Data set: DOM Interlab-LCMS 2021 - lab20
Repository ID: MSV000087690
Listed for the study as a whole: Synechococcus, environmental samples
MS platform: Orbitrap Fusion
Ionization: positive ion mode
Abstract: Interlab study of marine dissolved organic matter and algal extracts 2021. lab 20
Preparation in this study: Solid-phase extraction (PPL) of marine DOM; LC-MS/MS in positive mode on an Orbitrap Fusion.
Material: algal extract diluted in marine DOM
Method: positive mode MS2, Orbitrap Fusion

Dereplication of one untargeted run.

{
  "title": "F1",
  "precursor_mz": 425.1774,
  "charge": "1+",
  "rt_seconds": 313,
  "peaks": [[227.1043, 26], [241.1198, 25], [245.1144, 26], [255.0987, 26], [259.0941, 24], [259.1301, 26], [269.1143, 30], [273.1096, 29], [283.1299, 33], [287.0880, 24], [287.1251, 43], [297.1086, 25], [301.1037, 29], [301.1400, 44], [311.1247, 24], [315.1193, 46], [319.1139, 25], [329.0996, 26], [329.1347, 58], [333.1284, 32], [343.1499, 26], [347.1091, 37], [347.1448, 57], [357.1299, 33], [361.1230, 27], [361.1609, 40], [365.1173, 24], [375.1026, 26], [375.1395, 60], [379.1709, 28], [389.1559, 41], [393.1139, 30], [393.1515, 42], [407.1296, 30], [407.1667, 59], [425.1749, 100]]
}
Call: C21H29O9+; most likely C21H28O9 as [M+H]+. No structure assigned.
Peaks:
- 227.1043 C15H15O2+ (C6H14O7 lost)
- 241.1198 C16H17O2+ (C5H12O7 lost)
- 245.1144 C15H17O3+ (C6H12O6 lost)
- 259.0941 C15H15O4+ (C6H14O5 lost)
- 259.1301 C16H19O3+ (C5H10O6 lost)
- 273.1096 C16H17O4+ (C5H12O5 lost)
- 283.1299 C18H19O3+ (C3H10O6 lost)
- 287.1251 C17H19O4+ (C4H10O5 lost)
- 297.1086 C18H17O4+ (C3H12O5 lost)
- 301.1400 C18H21O4+ (C3H8O5 lost)
- 311.1247 C19H19O4+ (C2H10O5 lost)
- 315.1193 C18H19O5+ (C3H10O4 lost)
- 319.1139 C17H19O6+ (C4H10O3 lost)
- 329.0996 C18H17O6+ (C3H12O3 lost)
- 329.1347 C19H21O5+ (C2H8O4 lost)
- 343.1499 C20H23O5+ (CH6O4 lost)
- 347.1091 C18H19O7+ (C3H10O2 lost)
- 347.1448 C19H23O6+ (C2H6O3 lost)
- 357.1299 C20H21O6+ (CH8O3 lost)
- 361.1609 C20H25O6+ (CH2O2 + H2O lost)
- 375.1395 C20H23O7+ (CH6O2 lost)
- 379.1709 C20H27O7+ (CH2O2 lost)
- 389.1559 C21H25O7+ (2 H2O lost)
- 393.1515 C20H25O8+ (CH4O lost)
- 407.1667 C21H27O8+ (H2O lost)
- 425.1749 C21H29O9+ (precursor)

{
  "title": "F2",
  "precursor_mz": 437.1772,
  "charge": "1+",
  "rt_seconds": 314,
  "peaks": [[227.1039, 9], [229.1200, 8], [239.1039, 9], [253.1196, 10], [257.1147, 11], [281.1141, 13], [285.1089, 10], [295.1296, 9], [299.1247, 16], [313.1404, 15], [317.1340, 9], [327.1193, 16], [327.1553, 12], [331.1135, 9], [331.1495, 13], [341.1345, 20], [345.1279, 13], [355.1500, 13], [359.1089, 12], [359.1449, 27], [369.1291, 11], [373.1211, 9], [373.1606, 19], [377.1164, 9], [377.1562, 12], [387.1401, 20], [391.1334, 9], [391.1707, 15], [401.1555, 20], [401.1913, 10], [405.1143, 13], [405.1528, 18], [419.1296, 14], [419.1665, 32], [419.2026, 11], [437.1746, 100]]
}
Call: C22H29O9+; most likely C22H28O9 as [M+H]+. No structure assigned.
Peaks:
- 227.1039 C15H15O2+
- 229.1200 C15H17O2+
- 239.1039 C16H15O2+ (C6H14O7 lost)
- 253.1196 C17H17O2+ (C5H12O7 lost)
- 257.1147 C16H17O3+ (C6H12O6 lost)
- 285.1089 C17H17O4+ (C5H12O5 lost)
- 295.1296 C19H19O3+ (C3H10O6 lost)
- 299.1247 C18H19O4+ (C4H10O5 lost)
- 313.1404 C19H21O4+ (C3H8O5 lost)
- 327.1193 C19H19O5+ (C3H10O4 lost)
- 327.1553 C20H23O4+ (C2H6O5 lost)
- 331.1135 C18H19O6+ (C4H10O3 lost)
- 341.1345 C20H21O5+ (C2H8O4 lost)
- 355.1500 C21H23O5+ (CH6O4 lost)
- 359.1089 C19H19O7+ (C3H10O2 lost)
- 359.1449 C20H23O6+ (C2H6O3 lost)
- 369.1291 C21H21O6+ (CH8O3 lost)
- 373.1606 C21H25O6+ (CH2O2 + H2O lost)
- 377.1562 C20H25O7+ (C2H4O2 lost)
- 387.1401 C21H23O7+ (CH6O2 lost)
- 391.1707 C21H27O7+ (CH2O2 lost)
- 401.1555 C22H25O7+ (2 H2O lost)
- 419.1665 C22H27O8+ (H2O lost)
- 437.1746 C22H29O9+ (precursor)

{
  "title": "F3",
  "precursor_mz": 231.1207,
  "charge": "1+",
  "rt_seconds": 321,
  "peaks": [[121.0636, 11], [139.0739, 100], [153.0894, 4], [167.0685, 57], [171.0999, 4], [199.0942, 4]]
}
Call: C11H19O5+; most likely C11H18O5 as [M+H]+. No structure assigned.
Peaks:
- 121.0636 C8H9O+ (C3H10O4 lost)
- 139.0739 C8H11O2+ (C3H8O3 lost)
- 153.0894 C9H13O2+ (C2H6O3 lost)
- 167.0685 C9H11O3+ (C2H8O2 lost)
- 171.0999 C9H15O3+ (C2H4O2 lost)
Structure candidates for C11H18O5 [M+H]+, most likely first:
- dimethyl 4-oxononanedioate, COC(=O)CCCCC(=O)CCC(=O)OC 0.18
- something else 0.82

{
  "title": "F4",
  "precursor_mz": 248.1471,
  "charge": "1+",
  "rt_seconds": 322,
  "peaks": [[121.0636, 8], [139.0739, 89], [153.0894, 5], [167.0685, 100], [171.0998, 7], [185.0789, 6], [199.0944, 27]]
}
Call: C11H22NO5+; most likely C11H18O5 as [M+NH4]+. No structure assigned.
Peaks:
- 121.0636 C8H9O+ (C3H13NO4 lost)
- 139.0739 C8H11O2+ (C3H11NO3 lost)
- 153.0894 C9H13O2+ (C2H9NO3 lost)
- 167.0685 C9H11O3+ (C2H11NO2 lost)
- 171.0998 C9H15O3+ (C2H7NO2 lost)
- 185.0789 C9H13O4+ (C2H9NO lost)
- 199.0944 C10H15O4+ (CH7NO lost)

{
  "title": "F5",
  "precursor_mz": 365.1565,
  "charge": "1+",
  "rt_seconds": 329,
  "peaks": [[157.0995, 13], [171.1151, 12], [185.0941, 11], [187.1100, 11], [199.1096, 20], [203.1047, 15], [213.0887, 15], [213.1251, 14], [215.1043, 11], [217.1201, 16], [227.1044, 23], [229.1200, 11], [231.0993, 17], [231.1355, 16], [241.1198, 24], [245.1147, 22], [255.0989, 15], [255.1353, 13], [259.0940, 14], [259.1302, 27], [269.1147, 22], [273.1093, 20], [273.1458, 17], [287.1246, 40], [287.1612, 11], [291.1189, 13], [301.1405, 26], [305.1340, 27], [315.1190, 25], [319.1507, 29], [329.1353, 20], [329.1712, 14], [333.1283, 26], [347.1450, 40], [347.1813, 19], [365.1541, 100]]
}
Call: The ion is C19H25O7+.
Peaks:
- 157.0995 C12H13+
- 171.1151 C13H15+ (C6H10O7 lost)
- 185.0941 C13H13O+ (C6H12O6 lost)
- 187.1100 C13H15O+ (C6H10O6 lost)
- 199.1096 C14H15O+ (C5H10O6 lost)
- 203.1047 C13H15O2+ (C6H10O5 lost)
- 213.0887 C14H13O2+ (C5H12O5 lost)
- 213.1251 C15H17O+ (C4H8O6 lost)
- 215.1043 C14H15O2+ (C5H10O5 lost)
- 217.1201 C14H17O2+ (C5H8O5 lost)
- 227.1044 C15H15O2+ (C4H10O5 lost)
- 229.1200 C15H17O2+ (C4H8O5 lost)
- 231.0993 C14H15O3+ (C5H10O4 lost)
- 231.1355 C15H19O2+ (C4H6O5 lost)
- 241.1198 C16H17O2+ (C3H8O5 lost)
- 245.1147 C15H17O3+ (C4H8O4 lost)
- 255.0989 C16H15O3+ (C3H10O4 lost)
- 255.1353 C17H19O2+ (C2H6O5 lost)
- 259.0940 C15H15O4+ (C4H10O3 lost)
- 259.1302 C16H19O3+ (C3H6O4 lost)
- 269.1147 C17H17O3+ (C2H8O4 lost)
- 273.1093 C16H17O4+ (C3H8O3 lost)
- 273.1458 C17H21O3+ (C2H4O4 lost)
- 287.1246 C17H19O4+ (C2H6O3 lost)
- 287.1612 C18H23O3+ (CH2O4 lost)
- 291.1189 C16H19O5+ (C3H6O2 lost)
- 301.1405 C18H21O4+ (CH2O2 + H2O lost)
- 315.1190 C18H19O5+ (CH6O2 lost)
- 319.1507 C18H23O5+ (CH2O2 lost)
- 329.1353 C19H21O5+ (2 H2O lost)
- 347.1450 C19H23O6+ (H2O lost)
- 365.1541 C19H25O7+ (precursor)

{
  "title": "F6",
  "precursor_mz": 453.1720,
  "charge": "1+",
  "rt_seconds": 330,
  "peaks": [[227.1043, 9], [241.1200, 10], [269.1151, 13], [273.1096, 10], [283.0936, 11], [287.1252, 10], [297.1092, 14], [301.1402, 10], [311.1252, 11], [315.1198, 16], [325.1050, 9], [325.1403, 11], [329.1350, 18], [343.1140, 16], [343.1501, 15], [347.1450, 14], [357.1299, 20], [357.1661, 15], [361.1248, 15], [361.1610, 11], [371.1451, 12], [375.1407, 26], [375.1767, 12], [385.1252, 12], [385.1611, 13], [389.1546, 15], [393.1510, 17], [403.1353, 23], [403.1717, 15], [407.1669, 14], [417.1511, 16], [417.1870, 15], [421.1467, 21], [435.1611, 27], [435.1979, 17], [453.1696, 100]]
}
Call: C22H29O10+; most likely C22H28O10 as [M+H]+. No structure assigned.
Peaks:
- 227.1043 C15H15O2+
- 241.1200 C16H17O2+
- 269.1151 C17H17O3+ (C5H12O7 lost)
- 273.1096 C16H17O4+ (C6H12O6 lost)
- 287.1252 C17H19O4+ (C5H10O6 lost)
- 301.1402 C18H21O4+ (C4H8O6 lost)
- 311.1252 C19H19O4+ (C3H10O6 lost)
- 315.1198 C18H19O5+ (C4H10O5 lost)
- 325.1403 C20H21O4+ (C2H8O6 lost)
- 329.1350 C19H21O5+ (C3H8O5 lost)
- 343.1140 C19H19O6+ (C3H10O4 lost)
- 343.1501 C20H23O5+ (C2H6O5 lost)
- 347.1450 C19H23O6+ (C3H6O4 lost)
- 357.1299 C20H21O6+ (C2H8O4 lost)
- 357.1661 C21H25O5+ (CH4O5 lost)
- 361.1248 C19H21O7+ (C3H8O3 lost)
- 361.1610 C20H25O6+ (C2H4O4 lost)
- 371.1451 C21H23O6+ (CH6O4 lost)
- 375.1407 C20H23O7+ (C2H6O3 lost)
- 375.1767 C21H27O6+ (CH2O4 lost)
- 385.1252 C21H21O7+ (CH8O3 lost)
- 389.1546 C21H25O7+ (CH2O2 + H2O lost)
- 393.1510 C20H25O8+ (C2H4O2 lost)
- 403.1353 C21H23O8+ (CH6O2 lost)
- 407.1669 C21H27O8+ (CH2O2 lost)
- 417.1511 C22H25O8+ (2 H2O lost)
- 435.1611 C22H27O9+ (H2O lost)
- 453.1696 C22H29O10+ (precursor)

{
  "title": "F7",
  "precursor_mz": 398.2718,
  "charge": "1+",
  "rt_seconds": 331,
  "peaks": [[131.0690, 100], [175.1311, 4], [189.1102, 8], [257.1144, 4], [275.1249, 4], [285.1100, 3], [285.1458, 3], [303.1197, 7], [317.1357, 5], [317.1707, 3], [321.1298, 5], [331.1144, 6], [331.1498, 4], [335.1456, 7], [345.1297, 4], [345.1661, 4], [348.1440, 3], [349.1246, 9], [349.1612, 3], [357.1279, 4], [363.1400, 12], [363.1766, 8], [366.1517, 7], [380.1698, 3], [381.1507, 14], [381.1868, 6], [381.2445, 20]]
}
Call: C18H40NO8+; most likely C18H36O8 as [M+NH4]+. No structure assigned. Class: Organooxygen compounds.
Peaks:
- 131.0690 C6H11O3+
- 175.1311 C9H19O3+
- 189.1102 C9H17O4+
- 381.2445 C18H37O8+ (NH3 lost)

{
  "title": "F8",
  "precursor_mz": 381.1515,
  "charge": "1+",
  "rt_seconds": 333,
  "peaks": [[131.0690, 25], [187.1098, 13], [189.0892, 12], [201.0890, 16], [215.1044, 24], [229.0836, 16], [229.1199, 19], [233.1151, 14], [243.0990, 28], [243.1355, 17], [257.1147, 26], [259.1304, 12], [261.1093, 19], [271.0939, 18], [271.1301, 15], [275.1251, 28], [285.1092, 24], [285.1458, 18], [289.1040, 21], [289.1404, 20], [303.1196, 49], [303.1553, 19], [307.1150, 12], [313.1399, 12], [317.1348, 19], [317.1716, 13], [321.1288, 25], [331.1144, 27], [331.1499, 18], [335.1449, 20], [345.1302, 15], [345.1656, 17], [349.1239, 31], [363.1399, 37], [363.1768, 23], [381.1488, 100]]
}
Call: The ion is C19H25O8+.
Peaks:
- 131.0690 C6H11O3+
- 187.1098 C13H15O+ (C6H10O7 lost)
- 189.0892 C12H13O2+ (C7H12O6 lost)
- 201.0890 C13H13O2+ (C6H12O6 lost)
- 215.1044 C14H15O2+ (C5H10O6 lost)
- 229.0836 C14H13O3+ (C5H12O5 lost)
- 229.1199 C15H17O2+ (C4H8O6 lost)
- 233.1151 C14H17O3+ (C5H8O5 lost)
- 243.0990 C15H15O3+ (C4H10O5 lost)
- 243.1355 C16H19O2+ (C3H6O6 lost)
- 257.1147 C16H17O3+ (C3H8O5 lost)
- 259.1304 C16H19O3+ (C3H6O5 lost)
- 261.1093 C15H17O4+ (C4H8O4 lost)
- 271.0939 C16H15O4+ (C3H10O4 lost)
- 271.1301 C17H19O3+ (C2H6O5 lost)
- 275.1251 C16H19O4+ (C3H6O4 lost)
- 285.1092 C17H17O4+ (C2H8O4 lost)
- 285.1458 C18H21O3+ (CH4O5 lost)
- 289.1040 C16H17O5+ (C3H8O3 lost)
- 289.1404 C17H21O4+ (C2H4O4 lost)
- 303.1196 C17H19O5+ (C2H6O3 lost)
- 303.1553 C18H23O4+ (CH2O4 lost)
- 307.1150 C16H19O6+ (C3H6O2 lost)
- 317.1348 C18H21O5+ (CH2O2 + H2O lost)
- 331.1144 C18H19O6+ (CH6O2 lost)
- 335.1449 C18H23O6+ (CH2O2 lost)
- 345.1302 C19H21O6+ (2 H2O lost)
- 349.1239 C18H21O7+ (CH4O lost)
- 363.1399 C19H23O7+ (H2O lost)
- 381.1488 C19H25O8+ (precursor)

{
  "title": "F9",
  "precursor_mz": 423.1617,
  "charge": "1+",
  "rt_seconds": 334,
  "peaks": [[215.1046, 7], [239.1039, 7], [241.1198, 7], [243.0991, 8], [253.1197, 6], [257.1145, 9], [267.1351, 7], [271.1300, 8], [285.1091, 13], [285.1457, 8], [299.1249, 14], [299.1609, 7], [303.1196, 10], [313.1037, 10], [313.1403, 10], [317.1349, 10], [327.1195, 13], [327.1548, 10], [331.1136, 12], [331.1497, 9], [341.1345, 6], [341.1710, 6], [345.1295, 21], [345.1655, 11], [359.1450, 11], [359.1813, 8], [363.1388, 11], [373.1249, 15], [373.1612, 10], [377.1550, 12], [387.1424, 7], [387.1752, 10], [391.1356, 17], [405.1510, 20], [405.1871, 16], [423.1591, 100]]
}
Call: The ion is C21H27O9+.
Peaks:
- 215.1046 C14H15O2+
- 239.1039 C16H15O2+ (C5H12O7 lost)
- 241.1198 C16H17O2+ (C5H10O7 lost)
- 243.0991 C15H15O3+ (C6H12O6 lost)
- 253.1197 C17H17O2+ (C4H10O7 lost)
- 257.1145 C16H17O3+ (C5H10O6 lost)
- 267.1351 C18H19O2+ (C3H8O7 lost)
- 271.1300 C17H19O3+ (C4H8O6 lost)
- 285.1091 C17H17O4+ (C4H10O5 lost)
- 285.1457 C18H21O3+ (C3H6O6 lost)
- 299.1249 C18H19O4+ (C3H8O5 lost)
- 299.1609 C19H23O3+ (C2H4O6 lost)
- 303.1196 C17H19O5+ (C4H8O4 lost)
- 313.1037 C18H17O5+ (C3H10O4 lost)
- 313.1403 C19H21O4+ (C2H6O5 lost)
- 317.1349 C18H21O5+ (C3H6O4 lost)
- 327.1195 C19H19O5+ (C2H8O4 lost)
- 331.1136 C18H19O6+ (C3H8O3 lost)
- 341.1345 C20H21O5+ (CH6O4 lost)
- 345.1295 C19H21O6+ (C2H6O3 lost)
- 345.1655 C20H25O5+ (CH2O4 lost)
- 359.1450 C20H23O6+ (CH2O2 + H2O lost)
- 373.1249 C20H21O7+ (CH6O2 lost)
- 377.1550 C20H25O7+ (CH2O2 lost)
- 391.1356 C20H23O8+ (CH4O lost)
- 405.1510 C21H25O8+ (H2O lost)
- 423.1591 C21H27O9+ (precursor)

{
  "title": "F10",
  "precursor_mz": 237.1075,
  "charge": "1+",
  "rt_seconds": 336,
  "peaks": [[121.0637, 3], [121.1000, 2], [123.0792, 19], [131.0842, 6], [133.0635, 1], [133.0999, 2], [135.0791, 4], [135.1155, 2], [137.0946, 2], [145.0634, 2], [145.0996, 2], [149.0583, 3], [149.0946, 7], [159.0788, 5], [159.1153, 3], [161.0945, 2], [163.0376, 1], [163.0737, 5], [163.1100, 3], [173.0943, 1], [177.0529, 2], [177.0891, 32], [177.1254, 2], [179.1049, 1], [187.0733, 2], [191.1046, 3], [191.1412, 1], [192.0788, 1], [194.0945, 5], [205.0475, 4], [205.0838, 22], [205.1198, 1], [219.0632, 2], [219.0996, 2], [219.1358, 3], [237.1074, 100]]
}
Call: C11H18NaO4+; most likely C11H18O4 as [M+Na]+. No structure assigned. Another ion of the same compound would help confirm this.
Peaks:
- 121.0637 C8H9O+ (C3H9NaO3 lost)
- 121.1000 C9H13+ (C2H5NaO4 lost)
- 123.0792 C8H11O+ (C3H7NaO3 lost)
- 131.0842 C10H11+ (CH7NaO4 lost)
- 133.0635 C9H9O+ (C2H9NaO3 lost)
- 133.0999 C10H13+ (CH5NaO4 lost)
- 135.0791 C9H11O+ (C2H7NaO3 lost)
- 135.1155 C10H15+ (CH3NaO4 lost)
- 137.0946 C9H13O+ (C2H5NaO3 lost)
- 145.0634 C10H9O+ (CH9NaO3 lost)
- 145.0996 C11H13+ (H5NaO4 lost)
- 149.0583 C9H9O2+ (C2H9NaO2 lost)
- 149.0946 C10H13O+ (CH5NaO3 lost)
- 159.0788 C11H11O+ (H7NaO3 lost)
- 161.0945 C11H13O+ (H5NaO3 lost)
- 163.0737 C10H11O2+ (CH7NaO2 lost)
- 163.1100 C11H15O+ (H3NaO3 lost)
- 177.0891 C11H13O2+ (H5NaO2 lost)
- 179.1049 C11H15O2+ (H3NaO2 lost)
- 237.1074 C11H18NaO4+ (precursor)

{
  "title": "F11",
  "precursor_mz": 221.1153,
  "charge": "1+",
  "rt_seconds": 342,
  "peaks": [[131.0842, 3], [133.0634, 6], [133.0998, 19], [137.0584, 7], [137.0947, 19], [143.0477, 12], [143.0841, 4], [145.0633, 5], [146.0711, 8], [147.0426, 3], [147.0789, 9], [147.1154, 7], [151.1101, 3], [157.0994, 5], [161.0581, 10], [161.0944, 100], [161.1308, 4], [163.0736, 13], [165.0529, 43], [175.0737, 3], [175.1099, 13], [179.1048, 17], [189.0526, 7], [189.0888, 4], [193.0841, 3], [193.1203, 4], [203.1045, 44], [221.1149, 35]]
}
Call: The ion is C13H17O3+.
Peaks:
- 133.0634 C9H9O+ (C4H8O2 lost)
- 133.0998 C10H13+ (C3H4O3 lost)
- 137.0584 C8H9O2+ (C5H8O lost)
- 137.0947 C9H13O+ (C4H4O2 lost)
- 143.0477 C10H7O+ (C3H10O2 lost)
- 143.0841 C11H11+ (C2H6O3 lost)
- 145.0633 C10H9O+ (C3H8O2 lost)
- 147.0789 C10H11O+ (C3H6O2 lost)
- 147.1154 C11H15+ (C2H2O3 lost)
- 157.0994 C12H13+ (CH2O2 + H2O lost)
- 161.0581 C10H9O2+ (C3H8O lost)
- 161.0944 C11H13O+ (C2H4O2 lost)
- 163.0736 C10H11O2+ (C3H6O lost)
- 165.0529 C9H9O3+ (C4H8 lost)
- 175.1099 C12H15O+ (CH2O2 lost)
- 179.1048 C11H15O2+ (C2H2O lost)
- 189.0888 C12H13O2+ (CH4O lost)
- 193.1203 C12H17O2+ (CO lost)
- 203.1045 C13H15O2+ (H2O lost)
- 221.1149 C13H17O3+ (precursor)

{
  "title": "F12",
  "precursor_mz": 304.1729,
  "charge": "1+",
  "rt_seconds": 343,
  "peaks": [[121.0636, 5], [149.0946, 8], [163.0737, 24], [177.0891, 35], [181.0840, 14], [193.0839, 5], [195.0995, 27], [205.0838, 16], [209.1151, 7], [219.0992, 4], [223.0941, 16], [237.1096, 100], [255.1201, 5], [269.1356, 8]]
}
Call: C14H26NO6+; most likely C14H22O6 as [M+NH4]+. No structure assigned.
Peaks:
- 121.0636 C8H9O+ (C6H17NO5 lost)
- 149.0946 C10H13O+ (C4H13NO5 lost)
- 163.0737 C10H11O2+ (C4H15NO4 lost)
- 177.0891 C11H13O2+ (C3H13NO4 lost)
- 193.0839 C11H13O3+ (C3H13NO3 lost)
- 195.0995 C11H15O3+ (C3H11NO3 lost)
- 205.0838 C12H13O3+ (C2H13NO3 lost)
- 209.1151 C12H17O3+ (C2H9NO3 lost)
- 223.0941 C12H15O4+ (C2H11NO2 lost)
- 237.1096 C13H17O4+ (CH9NO2 lost)
- 255.1201 C13H19O5+ (CH7NO lost)
- 269.1356 C14H21O5+ (H2O + NH3 lost)

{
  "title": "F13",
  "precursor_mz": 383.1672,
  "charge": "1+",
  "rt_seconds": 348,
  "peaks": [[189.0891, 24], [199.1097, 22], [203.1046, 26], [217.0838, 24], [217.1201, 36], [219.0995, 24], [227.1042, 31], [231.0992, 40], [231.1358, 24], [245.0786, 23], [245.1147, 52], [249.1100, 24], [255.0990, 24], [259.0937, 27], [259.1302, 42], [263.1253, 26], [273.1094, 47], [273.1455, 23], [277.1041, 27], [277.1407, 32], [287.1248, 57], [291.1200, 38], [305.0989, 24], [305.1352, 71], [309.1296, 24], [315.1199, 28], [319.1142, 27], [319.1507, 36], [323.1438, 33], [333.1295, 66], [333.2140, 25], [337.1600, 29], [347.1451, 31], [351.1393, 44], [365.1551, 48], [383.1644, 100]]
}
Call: C19H27O8+; most likely C19H26O8 as [M+H]+. No structure assigned.
Peaks:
- 189.0891 C12H13O2+ (C7H14O6 lost)
- 199.1097 C14H15O+ (C5H12O7 lost)
- 203.1046 C13H15O2+ (C6H12O6 lost)
- 217.0838 C13H13O3+ (C6H14O5 lost)
- 217.1201 C14H17O2+ (C5H10O6 lost)
- 219.0995 C13H15O3+ (C6H12O5 lost)
- 231.0992 C14H15O3+ (C5H12O5 lost)
- 231.1358 C15H19O2+ (C4H8O6 lost)
- 245.1147 C15H17O3+ (C4H10O5 lost)
- 249.1100 C14H17O4+ (C5H10O4 lost)
- 255.0990 C16H15O3+ (C3H12O5 lost)
- 259.1302 C16H19O3+ (C3H8O5 lost)
- 263.1253 C15H19O4+ (C4H8O4 lost)
- 273.1094 C16H17O4+ (C3H10O4 lost)
- 273.1455 C17H21O3+ (C2H6O5 lost)
- 277.1041 C15H17O5+ (C4H10O3 lost)
- 277.1407 C16H21O4+ (C3H6O4 lost)
- 287.1248 C17H19O4+ (C2H8O4 lost)
- 291.1200 C16H19O5+ (C3H8O3 lost)
- 305.0989 C16H17O6+ (C3H10O2 lost)
- 305.1352 C17H21O5+ (C2H6O3 lost)
- 309.1296 C16H21O6+ (C3H6O2 lost)
- 315.1199 C18H19O5+ (CH8O3 lost)
- 319.1142 C17H19O6+ (C2H8O2 lost)
- 319.1507 C18H23O5+ (CH2O2 + H2O lost)
- 333.1295 C18H21O6+ (CH6O2 lost)
- 347.1451 C19H23O6+ (2 H2O lost)
- 365.1551 C19H25O7+ (H2O lost)
- 383.1644 C19H27O8+ (precursor)

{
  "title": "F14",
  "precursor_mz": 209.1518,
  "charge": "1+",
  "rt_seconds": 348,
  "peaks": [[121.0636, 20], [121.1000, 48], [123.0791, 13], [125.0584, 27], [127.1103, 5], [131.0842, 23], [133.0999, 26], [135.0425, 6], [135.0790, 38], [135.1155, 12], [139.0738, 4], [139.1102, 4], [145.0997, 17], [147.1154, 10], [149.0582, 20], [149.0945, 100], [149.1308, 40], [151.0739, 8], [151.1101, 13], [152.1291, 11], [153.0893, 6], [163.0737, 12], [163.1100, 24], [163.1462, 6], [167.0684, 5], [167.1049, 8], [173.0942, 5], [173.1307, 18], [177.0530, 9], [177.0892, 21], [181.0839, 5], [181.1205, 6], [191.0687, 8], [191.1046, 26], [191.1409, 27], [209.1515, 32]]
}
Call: The ion is C13H21O2+.
Peaks:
- 121.0636 C8H9O+ (C5H12O lost)
- 121.1000 C9H13+ (C4H8O2 lost)
- 123.0791 C8H11O+ (C5H10O lost)
- 125.0584 C7H9O2+ (C6H12 lost)
- 127.1103 C8H15O+ (C5H6O lost)
- 131.0842 C10H11+ (C3H10O2 lost)
- 133.0999 C10H13+ (C3H8O2 lost)
- 135.0790 C9H11O+ (C4H10O lost)
- 135.1155 C10H15+ (C3H6O2 lost)
- 139.0738 C8H11O2+ (C5H10 lost)
- 139.1102 C9H15O+ (C4H6O lost)
- 145.0997 C11H13+ (C2H8O2 lost)
- 147.1154 C11H15+ (C2H6O2 lost)
- 149.0945 C10H13O+ (C3H8O lost)
- 149.1308 C11H17+ (C2H4O2 lost)
- 151.0739 C9H11O2+ (C4H10 lost)
- 151.1101 C10H15O+ (C3H6O lost)
- 153.0893 C9H13O2+ (C4H8 lost)
- 163.1100 C11H15O+ (C2H6O lost)
- 163.1462 C12H19+ (CH2O2 lost)
- 167.1049 C10H15O2+ (C3H6 lost)
- 173.1307 C13H17+ (2 H2O lost)
- 181.1205 C11H17O2+ (C2H4 lost)
- 191.1409 C13H19O+ (H2O lost)
- 209.1515 C13H21O2+ (precursor)

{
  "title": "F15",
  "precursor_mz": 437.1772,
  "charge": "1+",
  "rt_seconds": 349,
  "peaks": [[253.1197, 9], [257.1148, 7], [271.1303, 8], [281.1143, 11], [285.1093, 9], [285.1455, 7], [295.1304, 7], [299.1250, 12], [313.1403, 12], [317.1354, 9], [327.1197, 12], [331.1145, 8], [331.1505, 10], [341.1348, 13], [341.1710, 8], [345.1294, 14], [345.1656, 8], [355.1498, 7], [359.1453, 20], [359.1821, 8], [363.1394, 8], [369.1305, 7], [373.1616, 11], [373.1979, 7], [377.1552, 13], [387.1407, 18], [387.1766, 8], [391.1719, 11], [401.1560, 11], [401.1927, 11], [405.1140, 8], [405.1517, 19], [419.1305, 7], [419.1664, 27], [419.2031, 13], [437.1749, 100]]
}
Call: C22H29O9+; most likely C22H28O9 as [M+H]+. No structure assigned.
Peaks:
- 253.1197 C17H17O2+ (C5H12O7 lost)
- 257.1148 C16H17O3+ (C6H12O6 lost)
- 271.1303 C17H19O3+ (C5H10O6 lost)
- 285.1093 C17H17O4+ (C5H12O5 lost)
- 285.1455 C18H21O3+ (C4H8O6 lost)
- 295.1304 C19H19O3+ (C3H10O6 lost)
- 299.1250 C18H19O4+ (C4H10O5 lost)
- 313.1403 C19H21O4+ (C3H8O5 lost)
- 317.1354 C18H21O5+ (C4H8O4 lost)
- 327.1197 C19H19O5+ (C3H10O4 lost)
- 331.1145 C18H19O6+ (C4H10O3 lost)
- 331.1505 C19H23O5+ (C3H6O4 lost)
- 341.1348 C20H21O5+ (C2H8O4 lost)
- 341.1710 C21H25O4+ (CH4O5 lost)
- 345.1294 C19H21O6+ (C3H8O3 lost)
- 345.1656 C20H25O5+ (C2H4O4 lost)
- 355.1498 C21H23O5+ (CH6O4 lost)
- 359.1453 C20H23O6+ (C2H6O3 lost)
- 359.1821 C21H27O5+ (CH2O4 lost)
- 363.1394 C19H23O7+ (C3H6O2 lost)
- 369.1305 C21H21O6+ (CH8O3 lost)
- 373.1616 C21H25O6+ (CH2O2 + H2O lost)
- 377.1552 C20H25O7+ (C2H4O2 lost)
- 387.1407 C21H23O7+ (CH6O2 lost)
- 391.1719 C21H27O7+ (CH2O2 lost)
- 401.1560 C22H25O7+ (2 H2O lost)
- 419.1664 C22H27O8+ (H2O lost)
- 437.1749 C22H29O9+ (precursor)

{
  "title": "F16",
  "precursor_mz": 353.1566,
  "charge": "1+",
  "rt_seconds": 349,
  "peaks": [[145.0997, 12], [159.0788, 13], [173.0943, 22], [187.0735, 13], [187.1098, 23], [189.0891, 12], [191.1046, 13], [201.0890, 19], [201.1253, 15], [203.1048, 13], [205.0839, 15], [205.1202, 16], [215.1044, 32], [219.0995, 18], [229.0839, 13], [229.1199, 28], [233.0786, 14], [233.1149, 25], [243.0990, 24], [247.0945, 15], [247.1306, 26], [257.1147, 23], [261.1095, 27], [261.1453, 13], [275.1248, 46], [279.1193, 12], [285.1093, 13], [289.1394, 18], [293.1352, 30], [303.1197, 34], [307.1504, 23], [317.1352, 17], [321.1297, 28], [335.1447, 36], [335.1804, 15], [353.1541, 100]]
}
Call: C18H25O7+; most likely C18H24O7 as [M+H]+. No structure assigned.
Peaks:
- 145.0997 C11H13+
- 159.0788 C11H11O+ (C7H14O6 lost)
- 173.0943 C12H13O+ (C6H12O6 lost)
- 187.0735 C12H11O2+ (C6H14O5 lost)
- 187.1098 C13H15O+ (C5H10O6 lost)
- 189.0891 C12H13O2+ (C6H12O5 lost)
- 191.1046 C12H15O2+ (C6H10O5 lost)
- 201.0890 C13H13O2+ (C5H12O5 lost)
- 201.1253 C14H17O+ (C4H8O6 lost)
- 203.1048 C13H15O2+ (C5H10O5 lost)
- 205.0839 C12H13O3+ (C6H12O4 lost)
- 205.1202 C13H17O2+ (C5H8O5 lost)
- 215.1044 C14H15O2+ (C4H10O5 lost)
- 219.0995 C13H15O3+ (C5H10O4 lost)
- 229.1199 C15H17O2+ (C3H8O5 lost)
- 233.0786 C13H13O4+ (C5H12O3 lost)
- 233.1149 C14H17O3+ (C4H8O4 lost)
- 243.0990 C15H15O3+ (C3H10O4 lost)
- 247.0945 C14H15O4+ (C4H10O3 lost)
- 247.1306 C15H19O3+ (C3H6O4 lost)
- 257.1147 C16H17O3+ (C2H8O4 lost)
- 261.1095 C15H17O4+ (C3H8O3 lost)
- 261.1453 C16H21O3+ (C2H4O4 lost)
- 275.1248 C16H19O4+ (C2H6O3 lost)
- 279.1193 C15H19O5+ (C3H6O2 lost)
- 285.1093 C17H17O4+ (CH8O3 lost)
- 293.1352 C16H21O5+ (C2H4O2 lost)
- 303.1197 C17H19O5+ (CH6O2 lost)
- 307.1504 C17H23O5+ (CH2O2 lost)
- 317.1352 C18H21O5+ (2 H2O lost)
- 321.1297 C17H21O6+ (CH4O lost)
- 335.1447 C18H23O6+ (H2O lost)
- 353.1541 C18H25O7+ (precursor)

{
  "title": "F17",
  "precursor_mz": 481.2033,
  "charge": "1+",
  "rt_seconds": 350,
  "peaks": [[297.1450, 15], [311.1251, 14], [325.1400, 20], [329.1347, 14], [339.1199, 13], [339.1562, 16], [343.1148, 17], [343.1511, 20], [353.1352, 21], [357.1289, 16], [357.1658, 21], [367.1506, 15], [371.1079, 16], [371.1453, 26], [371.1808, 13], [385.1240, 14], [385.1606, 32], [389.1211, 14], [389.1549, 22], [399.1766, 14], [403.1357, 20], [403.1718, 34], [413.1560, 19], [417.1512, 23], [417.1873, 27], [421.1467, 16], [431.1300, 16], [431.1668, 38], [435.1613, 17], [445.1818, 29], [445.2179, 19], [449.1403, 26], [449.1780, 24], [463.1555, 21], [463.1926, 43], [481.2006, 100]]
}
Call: C24H33O10+; most likely C24H32O10 as [M+H]+. No structure assigned.
Peaks:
- 297.1450 C19H21O3+ (C5H12O7 lost)
- 329.1347 C19H21O5+ (C5H12O5 lost)
- 339.1562 C21H23O4+ (C3H10O6 lost)
- 343.1511 C20H23O5+ (C4H10O5 lost)
- 353.1352 C21H21O5+ (C3H12O5 lost)
- 357.1658 C21H25O5+ (C3H8O5 lost)
- 367.1506 C22H23O5+ (C2H10O5 lost)
- 371.1453 C21H23O6+ (C3H10O4 lost)
- 371.1808 C22H27O5+ (C2H6O5 lost)
- 385.1240 C21H21O7+ (C3H12O3 lost)
- 385.1606 C22H25O6+ (C2H8O4 lost)
- 389.1549 C21H25O7+ (C3H8O3 lost)
- 399.1766 C23H27O6+ (CH6O4 lost)
- 403.1357 C21H23O8+ (C3H10O2 lost)
- 403.1718 C22H27O7+ (C2H6O3 lost)
- 413.1560 C23H25O7+ (CH8O3 lost)
- 417.1512 C22H25O8+ (C2H8O2 lost)
- 417.1873 C23H29O7+ (CH2O2 + H2O lost)
- 431.1668 C23H27O8+ (CH6O2 lost)
- 435.1613 C22H27O9+ (C2H6O lost)
- 445.1818 C24H29O8+ (2 H2O lost)
- 463.1926 C24H31O9+ (H2O lost)
- 481.2006 C24H33O10+ (precursor)

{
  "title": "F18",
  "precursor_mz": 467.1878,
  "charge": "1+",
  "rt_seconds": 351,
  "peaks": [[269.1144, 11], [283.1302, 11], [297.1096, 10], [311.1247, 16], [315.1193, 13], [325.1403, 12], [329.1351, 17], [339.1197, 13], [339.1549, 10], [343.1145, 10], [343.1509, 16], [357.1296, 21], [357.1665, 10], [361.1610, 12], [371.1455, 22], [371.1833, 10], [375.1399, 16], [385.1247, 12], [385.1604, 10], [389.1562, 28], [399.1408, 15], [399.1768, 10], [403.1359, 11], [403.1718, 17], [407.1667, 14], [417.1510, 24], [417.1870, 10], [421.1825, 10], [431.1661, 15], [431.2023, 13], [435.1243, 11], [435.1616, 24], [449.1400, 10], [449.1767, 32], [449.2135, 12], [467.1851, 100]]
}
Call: C23H31O10+; most likely C23H30O10 as [M+H]+. No structure assigned.
Peaks:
- 269.1144 C17H17O3+ (C6H14O7 lost)
- 283.1302 C18H19O3+ (C5H12O7 lost)
- 315.1193 C18H19O5+ (C5H12O5 lost)
- 325.1403 C20H21O4+ (C3H10O6 lost)
- 329.1351 C19H21O5+ (C4H10O5 lost)
- 339.1197 C20H19O5+ (C3H12O5 lost)
- 339.1549 C21H23O4+ (C2H8O6 lost)
- 343.1509 C20H23O5+ (C3H8O5 lost)
- 357.1296 C20H21O6+ (C3H10O4 lost)
- 357.1665 C21H25O5+ (C2H6O5 lost)
- 361.1610 C20H25O6+ (C3H6O4 lost)
- 371.1455 C21H23O6+ (C2H8O4 lost)
- 375.1399 C20H23O7+ (C3H8O3 lost)
- 385.1247 C21H21O7+ (C2H10O3 lost)
- 385.1604 C22H25O6+ (CH6O4 lost)
- 389.1562 C21H25O7+ (C2H6O3 lost)
- 399.1408 C22H23O7+ (CH8O3 lost)
- 403.1359 C21H23O8+ (C2H8O2 lost)
- 403.1718 C22H27O7+ (CH2O2 + H2O lost)
- 407.1667 C21H27O8+ (C2H4O2 lost)
- 417.1510 C22H25O8+ (CH6O2 lost)
- 421.1825 C22H29O8+ (CH2O2 lost)
- 431.1661 C23H27O8+ (2 H2O lost)
- 435.1616 C22H27O9+ (CH4O lost)
- 449.1767 C23H29O9+ (H2O lost)
- 467.1851 C23H31O10+ (precursor)
